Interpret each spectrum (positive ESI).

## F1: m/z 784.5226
81.070 184 C6H9+
83.086 114 C6H11+
85.102 110 C6H13+
86.097 91
95.086 269 C7H11+
97.102 87 C7H13+
109.102 158 C8H13+
111.117 52 C8H15+
123.117 78 C9H15+
184.073 443
211.206 91 C14H27O+
239.237 67 C16H31O+
285.242 999 C17H33O3+
311.258 67 C19H35O3+
313.274 928 C19H37O3+
511.259 62 C23H43O10S+
523.472 630 C33H63O4+
539.287 111
Assignment: SQDG 14:0_16:0, C39H74O12S, [M+NH4]+; sulfoquinovosyldiacylglycerol by its class-specific fragments. Branching and the place of the chain on the backbone are not determined. RT = 593 s

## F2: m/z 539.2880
81.034 271 C5H5O+
81.071 619 C6H9+
83.086 471 C6H11+
85.029 409 C4H5O2+
85.102 402 C6H13+
95.086 999 C7H11+
97.102 294 C7H13+
99.044 385 C5H7O2+
109.029 892 C6H5O2+
109.101 547 C8H13+
111.044 840 C6H7O2+
123.117 353 C9H15+
127.039 581 C6H7O3+
132.995 422 C4H5O3S+
191.001 620 C6H7O5S+
239.237 815 C16H31O+
313.274 719 C19H37O3+
539.289 775 C25H47O10S+ (precursor)
Assignment: The ion is C25H47O10S+. This ion alone may not settle the call. RT = 593 s

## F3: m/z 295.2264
79.055 126 C6H7+
81.070 265 C6H9+
93.070 202 C7H9+
95.050 95 C6H7O+
95.086 250 C7H11+
107.086 122 C8H11+
109.102 147 C8H13+
119.086 120 C9H11+
121.101 166 C9H13+
133.101 140 C10H13+
135.117 134 C10H15+
137.060 270 C8H9O2+
137.096 108 C9H13O+
149.132 118 C11H17+
151.112 198 C10H15O+
277.181 99
277.216 814 C18H29O2+ loss of H2O
295.226 999 C18H31O3+ (precursor)
Assignment: The ion is C18H31O3+. RT = 594 s

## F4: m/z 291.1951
79.055 142 C6H7+
81.070 165 C6H9+
91.055 197 C7H7+
93.070 146 C7H9+
95.050 125 C6H7O+
95.086 107 C7H11+
97.065 999 C6H9O+
105.070 171 C8H9+
107.049 155 C7H7O+
117.070 112 C9H9+
119.086 133 C9H11+
133.065 177
133.101 116 C10H13+
135.080 234 C9H11O+
149.096 236 C10H13O+
161.096 227 C11H13O+
175.112 482 C12H15O+
177.127 157 C12H17O+
Assignment: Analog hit: Medrysone | CC(=O)C1CCC2C3CC(C)C4=CC(=O)CCC4(C)C3C(O)CC12C | [M+H]+ | delta -54.0470 | -C4H6. 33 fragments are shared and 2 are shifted. Formula C18H26O3, [M+H]+. The scaffold is a hypothesis. RT = 594 s

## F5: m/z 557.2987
81.070 162 C6H9+
83.086 149 C6H11+
85.102 160 C6H13+
95.086 275 C7H11+
97.102 87 C7H13+
109.029 21
109.101 169 C8H13+
111.117 32
123.117 87 C9H15+
125.133 23
137.132 46 C10H17+
191.001 25
221.226 24
239.237 238 C16H31O+
257.247 79 C16H33O2+
313.274 999 C19H37O3+
Assignment: Ion C25H49O11S+, likely [M+H]+ of C25H48O11S; structure open. RT = 596 s

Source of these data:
Source given for the study: environmental samples
Instrument: Q Exactive
Preparation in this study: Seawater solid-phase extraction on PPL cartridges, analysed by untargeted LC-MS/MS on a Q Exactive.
Extract: PPL solid-phase extraction
Material: coastal sea water DOM
Title: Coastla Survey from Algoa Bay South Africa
